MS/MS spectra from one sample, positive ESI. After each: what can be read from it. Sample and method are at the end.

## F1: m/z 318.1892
	pic 91.064 intensité 4
	pic 97.065 intensité 33 <C6H9O+>
	pic 99.044 intensité 100 <C5H7O2+>
	pic 101.059 intensité 16 <C5H9O2+>
	pic 115.075 intensité 34 <C6H11O2+>
	pic 125.059 intensité 6 <C7H9O2+>
	pic 145.050 intensité 5 <C6H9O4+>
	pic 155.965 intensité 4
	pic 157.085 intensité 26 <C8H13O3+>
	pic 169.086 intensité 6 <C9H13O3+>
	pic 203.090 intensité 5 <C9H15O5+>
	pic 207.991 intensité 5
	pic 256.283 intensité 4
	pic 266.150 intensité 4
	pic 269.309 intensité 5
	pic 287.233 intensité 5
ID: Ion C15H28NO6+, likely [M+NH4]+ of C15H24O6; structure open. Confidence 0.91. It comes off at 0.3 min.

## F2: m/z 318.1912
	pic 95.085 intensité 6 <C7H11+>
	pic 97.065 intensité 34 <C6H9O+>
	pic 99.044 intensité 100 <C5H7O2+>
	pic 101.059 intensité 11 <C5H9O2+>
	pic 113.059 intensité 7 <C6H9O2+>
	pic 115.075 intensité 34 <C6H11O2+>
	pic 145.050 intensité 5 <C6H9O4+>
	pic 150.806 intensité 5
	pic 157.086 intensité 17 <C8H13O3+>
	pic 292.074 intensité 4
	pic 297.266 intensité 4
ID: Ion C15H28NO6+, likely [M+NH4]+ of C15H24O6; structure open. Confidence 0.92. It comes off at 1.4 min.

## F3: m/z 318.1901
	pic 95.086 intensité 7 <C7H11+>
	pic 97.065 intensité 40 <C6H9O+>
	pic 99.044 intensité 100 <C5H7O2+>
	pic 101.060 intensité 14 <C5H9O2+>
	pic 108.914 intensité 4
	pic 113.060 intensité 12 <C6H9O2+>
	pic 115.075 intensité 32 <C6H11O2+>
	pic 123.080 intensité 7 <C8H11O+>
	pic 145.987 intensité 4
	pic 157.086 intensité 48 <C8H13O3+>
	pic 188.070 intensité 5
	pic 270.992 intensité 4
	pic 300.885 intensité 4
	pic 301.105 intensité 4
ID: Ion C15H28NO6+, likely [M+NH4]+ of C15H24O6; structure open. Confidence 0.92. It comes off at 2.4 min.

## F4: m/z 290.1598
	pic 101.060 intensité 14 <C5H9O2+>
	pic 109.065 intensité 6 <C7H9O+>
	pic 111.044 intensité 9 <C6H7O2+>
	pic 127.075 intensité 26 <C7H11O2+>
	pic 139.111 intensité 15 <C9H15O+>
	pic 157.122 intensité 4 <C9H17O2+>
	pic 158.043 intensité 11
	pic 167.106 intensité 19 <C10H15O2+>
	pic 169.086 intensité 100 <C9H13O3+>
	pic 185.117 intensité 13 <C10H17O3+>
	pic 209.116 intensité 5
	pic 227.127 intensité 34 <C12H19O4+ loss of CH5NO2>
	pic 237.111 intensité 10 <C13H17O4+ loss of 2 H2O + NH3>
	pic 255.122 intensité 5 <C13H19O5+ loss of H2O + NH3>
	pic 273.132 intensité 12 <C13H21O6+ loss of NH3>
ID: The ion is C13H24NO6+. Confidence 0.99. It comes off at 3.1 min.

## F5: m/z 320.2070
	pic 95.086 intensité 6 <C7H11+>
	pic 97.065 intensité 24 <C6H9O+>
	pic 99.044 intensité 18 <C5H7O2+>
	pic 99.080 intensité 11 <C6H11O+>
	pic 101.060 intensité 22 <C5H9O2+>
	pic 109.065 intensité 10 <C7H9O+>
	pic 109.101 intensité 4 <C8H13+>
	pic 111.080 intensité 11 <C7H11O+>
	pic 113.060 intensité 100 <C6H9O2+>
	pic 115.075 intensité 9 <C6H11O2+>
	pic 123.080 intensité 13 <C8H11O+>
	pic 125.061 intensité 4
	pic 125.096 intensité 8 <C8H13O+>
	pic 127.075 intensité 27 <C7H11O2+>
	pic 129.090 intensité 4
	pic 139.075 intensité 6 <C8H11O2+>
	pic 140.143 intensité 4
	pic 141.091 intensité 4
	pic 157.086 intensité 10 <C8H13O3+>
	pic 167.106 intensité 10 <C10H15O2+>
	pic 185.116 intensité 6 <C10H17O3+>
	pic 302.171 intensité 5
ID: Ion C15H30NO6+, likely [M+NH4]+ of C15H26O6; structure open. Confidence 0.95. It comes off at 4.3 min.
Ranked candidates for C15H26O6 [M+NH4]+: CC1(C)OCC(C2OC(C)(C)OC2C2COC(C)(C)O2)O1 21%; other 79%

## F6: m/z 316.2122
	pic 102.091 intensité 58 <C5H12NO+>
	pic 115.039 intensité 2
	pic 123.117 intensité 18 <C9H15+>
	pic 128.107 intensité 3 <C7H14NO+>
	pic 184.169 intensité 3 <C11H22NO+>
	pic 316.212 intensité 100 <precursor>
ID: Ion C16H30NO5+, likely [M+H]+ of C16H29NO5; structure open. Class: Fatty Acyls. Confidence 0.90. It comes off at 4.5 min.
Ranked candidates for C16H29NO5 [M+H]+: COC(=O)CCC(=O)OCCN1C(C)(C)CC(O)CC1(C)C 11%; CC1(C)CC(OC(=O)CCCC(=O)O)CC(C)(C)N1CCO (in silico) 3%; COC(=O)CCC(=O)OC1CC(C)(C)N(CCO)C(C)(C)C1 (in silico) 3%; other 83%

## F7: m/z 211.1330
	pic 97.065 intensité 4
	pic 107.086 intensité 7 <C8H11+>
	pic 109.065 intensité 4 <C7H9O+>
	pic 109.101 intensité 6 <C8H13+>
	pic 113.060 intensité 4 <C6H9O2+ loss of C6H10O>
	pic 115.075 intensité 6 <C6H11O2+ loss of C6H8O>
	pic 119.086 intensité 6 <C9H11+ loss of C3H8O3>
	pic 123.080 intensité 11 <C8H11O+ loss of C4H8O2>
	pic 123.117 intensité 6 <C9H15+ loss of C3H4O3>
	pic 133.101 intensité 4 <C10H13+ loss of C2H6O3>
	pic 137.096 intensité 9 <C9H13O+ loss of C3H6O2>
	pic 147.117 intensité 34 <C11H15+ loss of CH2O2 + H2O>
	pic 151.076 intensité 4 <C9H11O2+ loss of C3H8O>
	pic 151.112 intensité 93 <C10H15O+ loss of C2H4O2>
	pic 153.091 intensité 11 <C9H13O2+ loss of C3H6O>
	pic 165.090 intensité 4
	pic 165.127 intensité 17 <C11H17O+ loss of CH2O2>
	pic 169.122 intensité 4 <C10H17O2+ loss of C2H2O>
	pic 175.112 intensité 16 <C12H15O+ loss of 2 H2O>
	pic 179.118 intensité 5
	pic 193.122 intensité 66 <C12H17O2+ loss of H2O>
	pic 211.132 intensité 100 <precursor>
ID: The ion is C12H19O3+. Confidence 1.00. It comes off at 4.7 min.

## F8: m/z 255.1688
	pic 109.101 intensité 1
	pic 123.081 intensité 1 <C8H11O+>
	pic 123.117 intensité 14 <C9H15+>
	pic 138.128 intensité 7 <C9H16N+>
	pic 156.138 intensité 1 <C9H18NO+ loss of C4H5NO2>
	pic 166.086 intensité 11 <C9H12NO2+ loss of C4H11NO>
	pic 177.091 intensité 1 <C11H13O2+ loss of C2H10N2O>
	pic 181.085 intensité 1 <C10H13O3+ loss of C3H10N2>
	pic 195.138 intensité 3 <C12H19O2+ loss of CH4N2O>
	pic 197.115 intensité 1
	pic 199.096 intensité 2
	pic 209.117 intensité 1 <C12H17O3+ loss of CH6N2>
	pic 209.153 intensité 1
	pic 222.149 intensité 4
	pic 223.096 intensité 1
	pic 237.148 intensité 1
	pic 255.170 intensité 100 <precursor>
ID: Ion C13H23N2O3+, likely [M+H]+ of C13H22N2O3; structure open. Class: Piperidines. Confidence 0.94. It comes off at 4.9 min.
Ranked candidates for C13H22N2O3 [M+H]+: CC1(C)CC(N2C(=O)CCC2=O)CC(C)(C)N1O 50%; CC1(C)CC(NC(=O)C=CC=O)CC(C)(C)N1O 4%; other 46%

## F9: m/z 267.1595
	pic 109.065 intensité 4 <C7H9O+>
	pic 113.060 intensité 3 <C6H9O2+>
	pic 121.101 intensité 5 <C9H13+>
	pic 123.080 intensité 15 <C8H11O+>
	pic 125.096 intensité 7 <C8H13O+>
	pic 139.075 intensité 4 <C8H11O2+>
	pic 140.107 intensité 4
	pic 151.073 intensité 4
	pic 163.112 intensité 3 <C11H15O+>
	pic 165.091 intensité 3 <C10H13O2+>
	pic 169.086 intensité 23 <C9H13O3+ loss of C6H10O>
	pic 193.122 intensité 3 <C12H17O2+ loss of C3H6O2>
	pic 197.078 intensité 10
	pic 203.142 intensité 4 <C14H19O+ loss of CH2O2 + H2O>
	pic 207.138 intensité 4 <C13H19O2+ loss of C2H4O2>
	pic 209.117 intensité 14 <C12H17O3+ loss of C3H6O>
	pic 221.152 intensité 10 <C14H21O2+ loss of CH2O2>
	pic 231.138 intensité 4 <C15H19O2+ loss of 2 H2O>
	pic 235.096 intensité 4
	pic 249.147 intensité 7 <C15H21O3+ loss of H2O>
	pic 249.183 intensité 5
	pic 267.157 intensité 100 <precursor>
ID: The ion is C15H23O4+. Confidence 1.00. It comes off at 5.2 min.

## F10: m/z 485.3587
	pic 102.091 intensité 19 <C5H12NO+>
	pic 123.117 intensité 1 <C9H15+>
	pic 128.107 intensité 1 <C7H14NO+>
	pic 181.084 intensité 1
	pic 184.169 intensité 4 <C11H22NO+>
	pic 195.099 intensité 1
	pic 302.196 intensité 11 <C15H28NO5+>
	pic 353.193 intensité 1
	pic 411.236 intensité 1
	pic 424.306 intensité 1 <C24H42NO5+ loss of C2H7NO>
	pic 485.358 intensité 100 <precursor>
ID: Ion C26H49N2O6+, likely [M+H]+ of C26H48N2O6; structure open. Confidence 0.95. It comes off at 5.4 min.
Ranked candidates for C26H48N2O6 [M+H]+: CC1(C)CC(OC(=O)CCC(=O)OC2CC(C)(C)N(CCO)C(C)(C)C2)CC(C)(C)N1CCO 49%; CCON1C(C)(C)CC(OC(=O)CCC(=O)OC2CC(C)(C)N(OCC)C(C)(C)C2)CC1(C)C 8%; other 43%

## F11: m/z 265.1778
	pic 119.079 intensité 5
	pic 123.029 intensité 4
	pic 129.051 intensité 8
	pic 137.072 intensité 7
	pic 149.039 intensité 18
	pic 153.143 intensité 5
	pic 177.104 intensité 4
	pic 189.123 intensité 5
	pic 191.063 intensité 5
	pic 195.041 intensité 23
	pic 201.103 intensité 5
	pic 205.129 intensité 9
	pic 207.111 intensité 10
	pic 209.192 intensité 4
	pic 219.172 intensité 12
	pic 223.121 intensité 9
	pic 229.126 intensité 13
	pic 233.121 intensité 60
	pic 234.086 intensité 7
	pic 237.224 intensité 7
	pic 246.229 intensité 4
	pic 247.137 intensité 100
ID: No annotation. It comes off at 5.7 min.

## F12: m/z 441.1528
	pic 102.091 intensité 10
	pic 119.049 intensité 64 <C8H7O+>
	pic 123.041 intensité 7 <C5H8NaO2+>
	pic 123.117 intensité 4 <C9H15+>
	pic 137.058 intensité 3 <C6H10NaO2+>
	pic 140.143 intensité 3
	pic 181.083 intensité 5 <C8H14NaO3+>
	pic 184.169 intensité 7
	pic 193.083 intensité 5 <C9H14NaO3+>
	pic 195.099 intensité 6 <C9H16NaO3+>
	pic 235.130 intensité 8 <C12H20NaO3+>
	pic 237.110 intensité 3 <C11H18NaO4+>
	pic 251.126 intensité 4 <C12H20NaO4+>
	pic 255.120 intensité 6 <C11H20NaO5+>
	pic 287.088 intensité 4 <C14H16NaO5+>
	pic 293.172 intensité 3
	pic 305.099 intensité 28 <C14H18NaO6+>
	pic 309.167 intensité 7
	pic 325.162 intensité 4
	pic 367.208 intensité 3
	pic 381.224 intensité 3
	pic 441.151 intensité 100 <precursor>
ID: Ion C22H26NaO8+, likely [M+Na]+ of C22H26O8; structure open. Class: Benzene and substituted derivatives. Confidence 0.92. It comes off at 5.8 min.
Ranked candidates for C22H26O8 [M+Na]+: Cc1ccc(C(=O)OCC(O)C(O)C(O)C(O)COC(=O)c2ccc(C)cc2)cc1 (in silico) 13%; O=C(Cc1ccccc1)OCC(O)C(O)C(O)C(O)COC(=O)Cc1ccccc1 3%; other 84%

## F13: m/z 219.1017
	pic 121.028 intensité 1
	pic 131.085 intensité 1
	pic 135.080 intensité 6 <C9H11O+ loss of C4H4O2>
	pic 141.000 intensité 1
	pic 145.065 intensité 26 <C10H9O+ loss of C3H6O2>
	pic 147.080 intensité 6 <C10H11O+ loss of C3H4O2>
	pic 149.060 intensité 18 <C9H9O2+ loss of C4H6O>
	pic 149.096 intensité 3 <C10H13O+ loss of C3H2O2>
	pic 163.075 intensité 6 <C10H11O2+ loss of C3H4O>
	pic 173.060 intensité 4 <C11H9O2+ loss of C2H6O>
	pic 173.096 intensité 38 <C12H13O+ loss of CH2O2>
	pic 175.112 intensité 4 <C12H15O+ loss of CO2>
	pic 177.091 intensité 5 <C11H13O2+ loss of C2H2O>
	pic 177.127 intensité 2
	pic 191.070 intensité 19 <C11H11O3+ loss of C2H4>
	pic 191.107 intensité 9 <C12H15O2+ loss of CO>
	pic 201.091 intensité 26 <C13H13O2+ loss of H2O>
	pic 201.127 intensité 6
	pic 219.101 intensité 100 <precursor>
ID: The ion is C13H15O3+. Confidence 1.00. It comes off at 6.4 min.

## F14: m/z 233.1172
	pic 135.080 intensité 4
	pic 149.060 intensité 16 <C9H9O2+ loss of C5H8O>
	pic 159.080 intensité 16 <C11H11O+ loss of C3H6O2>
	pic 173.096 intensité 7 <C12H13O+ loss of C2H4O2>
	pic 175.112 intensité 3
	pic 177.091 intensité 4 <C11H13O2+ loss of C3H4O>
	pic 187.075 intensité 9 <C12H11O2+ loss of C2H6O>
	pic 187.112 intensité 32 <C13H15O+ loss of CH2O2>
	pic 191.107 intensité 4 <C12H15O2+ loss of C2H2O>
	pic 205.086 intensité 3
	pic 205.122 intensité 12 <C13H17O2+ loss of CO>
	pic 215.106 intensité 95 <C14H15O2+ loss of H2O>
	pic 215.145 intensité 4
	pic 233.117 intensité 100 <precursor>
ID: The ion is C14H17O3+. Confidence 0.99. It comes off at 7.0 min.

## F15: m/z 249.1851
	pic 107.049 intensité 9 <C7H7O+>
	pic 109.101 intensité 14 <C8H13+>
	pic 119.049 intensité 8 <C8H7O+>
	pic 127.075 intensité 40 <C7H11O2+>
	pic 132.138 intensité 7
	pic 135.080 intensité 52 <C9H11O+>
	pic 147.080 intensité 14 <C10H11O+>
	pic 149.060 intensité 25 <C9H9O2+>
	pic 149.096 intensité 24 <C10H13O+>
	pic 151.075 intensité 30 <C9H11O2+ loss of C7H14>
	pic 161.096 intensité 9 <C11H13O+ loss of C5H12O>
	pic 163.112 intensité 11 <C11H15O+ loss of C5H10O>
	pic 165.091 intensité 7 <C10H13O2+ loss of C6H12>
	pic 175.112 intensité 35 <C12H15O+ loss of C4H10O>
	pic 179.106 intensité 9 <C11H15O2+ loss of C5H10>
	pic 189.127 intensité 18 <C13H17O+ loss of C3H8O>
	pic 193.122 intensité 23 <C12H17O2+ loss of C4H8>
	pic 203.143 intensité 9 <C14H19O+ loss of C2H6O>
	pic 217.122 intensité 6
	pic 231.138 intensité 32
	pic 231.174 intensité 16 <C16H23O+ loss of H2O>
	pic 249.185 intensité 100 <precursor>
ID: Ion C16H25O2+, likely [M+H]+ of C16H24O2; structure open. Confidence 0.95. It comes off at 8.5 min.

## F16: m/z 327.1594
	pic 105.070 intensité 3
	pic 121.028 intensité 3
	pic 149.060 intensité 44 <C9H9O2+>
	pic 177.055 intensité 9 <C10H9O3+>
	pic 205.086 intensité 100 <C12H13O3+>
	pic 309.149 intensité 34 <C20H21O3+ loss of H2O>
ID: The ion is C20H23O4+. Class: Organooxygen compounds. Confidence 1.00. It comes off at 9.6 min.

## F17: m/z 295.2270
	pic 95.086 intensité 13 <C7H11+>
	pic 107.086 intensité 10 <C8H11+>
	pic 109.101 intensité 48 <C8H13+>
	pic 113.060 intensité 6 <C6H9O2+>
	pic 121.101 intensité 14 <C9H13+>
	pic 123.080 intensité 6 <C8H11O+>
	pic 123.117 intensité 13 <C9H15+>
	pic 125.096 intensité 6 <C8H13O+>
	pic 135.117 intensité 11 <C10H15+>
	pic 137.096 intensité 15 <C9H13O+>
	pic 149.132 intensité 100 <C11H17+>
	pic 151.148 intensité 9 <C11H19+>
	pic 167.143 intensité 7 <C11H19O+>
	pic 177.055 intensité 6
	pic 191.179 intensité 9 <C14H23+>
	pic 201.163 intensité 14 <C15H21+ loss of C3H10O3>
	pic 219.174 intensité 14 <C15H23O+ loss of C3H8O2>
	pic 235.205 intensité 6 <C16H27O+ loss of C2H4O2>
	pic 237.196 intensité 17
	pic 259.206 intensité 8 <C18H27O+ loss of 2 H2O>
	pic 277.216 intensité 19 <C18H29O2+ loss of H2O>
	pic 295.225 intensité 27 <precursor>
ID: The ion is C18H31O3+. Confidence 1.00. It comes off at 9.6 min.

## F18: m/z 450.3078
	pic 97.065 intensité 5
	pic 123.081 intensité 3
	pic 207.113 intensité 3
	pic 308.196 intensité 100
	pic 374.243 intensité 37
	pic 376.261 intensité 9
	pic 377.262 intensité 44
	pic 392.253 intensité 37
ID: Not annotated. It comes off at 9.7 min.

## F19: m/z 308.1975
	pic 102.091 intensité 4 <C5H12NO+>
	pic 207.112 intensité 54 <C11H15N2O2+>
	pic 224.139 intensité 34 <C11H18N3O2+ loss of C5H8O>
	pic 225.123 intensité 2
	pic 290.187 intensité 4 <C16H24N3O2+ loss of H2O>
	pic 291.170 intensité 3 <C16H23N2O3+ loss of NH3>
	pic 308.197 intensité 100 <precursor>
ID: The ion is C16H26N3O3+. Confidence 1.00. It comes off at 9.8 min.

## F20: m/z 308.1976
	pic 102.091 intensité 4 <C5H12NO+>
	pic 207.112 intensité 54 <C11H15N2O2+>
	pic 224.139 intensité 34 <C11H18N3O2+ loss of C5H8O>
	pic 225.123 intensité 2
	pic 290.188 intensité 3
	pic 291.170 intensité 3 <C16H23N2O3+ loss of NH3>
	pic 308.197 intensité 100 <precursor>
ID: The ion is C16H26N3O3+. Confidence 1.00. It comes off at 10.8 min.

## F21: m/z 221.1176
	pic 137.060 intensité 2 <C8H9O2+ loss of C5H8O>
	pic 165.055 intensité 45 <C9H9O3+ loss of C4H8>
	pic 179.107 intensité 31 <C11H15O2+ loss of C2H2O>
	pic 193.122 intensité 3 <C12H17O2+ loss of CO>
	pic 203.107 intensité 4 <C13H15O2+ loss of H2O>
	pic 221.117 intensité 100 <precursor>
ID: The ion is C13H17O3+. Confidence 1.00. It comes off at 11.4 min.

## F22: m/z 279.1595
	pic 95.086 intensité 39 <C7H11+>
	pic 107.085 intensité 18 <C8H11+>
	pic 109.101 intensité 55 <C8H13+>
	pic 121.101 intensité 43 <C9H13+>
	pic 123.117 intensité 45 <C9H15+>
	pic 135.117 intensité 29 <C10H15+>
	pic 137.096 intensité 67 <C9H13O+>
	pic 137.132 intensité 21 <C10H17+>
	pic 139.111 intensité 26 <C9H15O+>
	pic 147.117 intensité 17 <C11H15+>
	pic 149.023 intensité 41 <C8H5O3+>
	pic 149.060 intensité 26 <C9H9O2+>
	pic 149.133 intensité 23 <C11H17+>
	pic 151.112 intensité 25 <C10H15O+>
	pic 177.128 intensité 23 <C12H17O+>
	pic 191.107 intensité 18 <C12H15O2+ loss of C4H8O2>
	pic 203.179 intensité 18
	pic 221.190 intensité 20
	pic 223.133 intensité 100 <C13H19O3+ loss of C3H4O>
	pic 243.211 intensité 24
	pic 261.185 intensité 19
	pic 261.220 intensité 62
ID: Ion C16H23O4+, likely [M+H]+ of C16H22O4; structure open. Class: Benzene and substituted derivatives. Confidence 0.97. It comes off at 11.8 min.
Ranked candidates for C16H22O4 [M+H]+: Dibutyl phthalate, CCCCOC(=O)c1ccccc1C(=O)OCCCC 19%; Diisobutyl phthalate, CC(C)COC(=O)c1ccccc1C(=O)OCC(C)C 12%; other 69%

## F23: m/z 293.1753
	pic 95.086 intensité 2 <C7H11+>
	pic 109.101 intensité 11 <C8H13+>
	pic 111.081 intensité 1 <C7H11O+>
	pic 121.028 intensité 2 <C7H5O2+>
	pic 121.065 intensité 1 <C8H9O+>
	pic 121.101 intensité 2 <C9H13+>
	pic 123.080 intensité 2 <C8H11O+>
	pic 123.117 intensité 3 <C9H15+>
	pic 135.117 intensité 2 <C10H15+>
	pic 137.096 intensité 2 <C9H13O+>
	pic 139.112 intensité 2 <C9H15O+>
	pic 149.060 intensité 26 <C9H9O2+>
	pic 149.132 intensité 1 <C11H17+>
	pic 151.111 intensité 2 <C10H15O+>
	pic 209.129 intensité 2
	pic 233.153 intensité 5 <C15H21O2+ loss of C2H4O2>
	pic 237.112 intensité 2 <C13H17O4+ loss of C4H8>
	pic 249.184 intensité 2 <C16H25O2+ loss of CO2>
	pic 265.179 intensité 3 <C16H25O3+ loss of CO>
	pic 275.200 intensité 3
	pic 275.236 intensité 2
	pic 293.173 intensité 100 <precursor>
ID: The ion is C17H25O4+. Confidence 1.00. It comes off at 12.3 min.

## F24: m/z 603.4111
	pic 121.065 intensité 40 <C8H9O+>
	pic 131.070 intensité 6
	pic 133.086 intensité 100 <C6H13O3+>
	pic 147.080 intensité 20 <C10H11O+>
	pic 149.096 intensité 10
	pic 163.112 intensité 6
	pic 165.091 intensité 35 <C10H13O2+>
	pic 167.106 intensité 3
	pic 177.112 intensité 16 <C8H17O4+>
	pic 191.106 intensité 6
	pic 193.122 intensité 3
	pic 209.117 intensité 9 <C12H17O3+>
	pic 233.190 intensité 68 <C16H25O+>
	pic 259.206 intensité 6
	pic 277.216 intensité 86 <C18H29O2+>
ID: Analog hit: Nonoxynol-9 | CCCCCCCCCc1ccc(OCCOCCOCCOCCOCCOCCOCCOCCOCCO)cc1 | [M+H]+ | delta -14.0157 | -CH2. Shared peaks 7, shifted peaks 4. Formula C32H58O10, [M+H]+. Probably one CH2 fewer (demethylated form or lower homolog); the site is not known. The scaffold is a hypothesis. It comes off at 13.6 min.

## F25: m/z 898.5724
	pic 103.039 intensité 100 <C4H7O3+>
	pic 121.065 intensité 10 <C8H9O+>
	pic 133.086 intensité 4 <C6H13O3+>
	pic 147.065 intensité 5 <C6H11O4+>
	pic 147.080 intensité 9 <C10H11O+>
	pic 149.096 intensité 4
	pic 165.091 intensité 5 <C10H13O2+>
	pic 233.190 intensité 24 <C16H25O+>
	pic 277.216 intensité 14 <C18H29O2+>
ID: Ion C44H84NO17+, likely [M+NH4]+ of C44H80O17; structure open. Confidence 0.97. It comes off at 13.9 min.
Ranked candidates for C44H80O17 [M+NH4]+: CCCCCCCCc1ccc(OCCOCCOCCOCCOCCOCCOCCOCCOCCOCCOCCOCCOCCOCCOCC(=O)O)cc1 23%; CC(C)(C)CC(C)(C)c1ccc(OCCOCCOCCOCCOCCOCCOCCOCCOCCOCCOCCOCCOCCOCCOCC(=O)O)cc1 (in silico) 9%; other 68%

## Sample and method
Organism or sample type: Homo sapiens
Mass spectrometer: LTQ Orbitrap Velos
Time: 36 h
Method: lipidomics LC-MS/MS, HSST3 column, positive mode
Treatment: mock infection (control)
Material: primary lung fibroblasts
Dataset: Primary human fibroblasts Lipidome response to an icMERS coronavirus (GNPS)
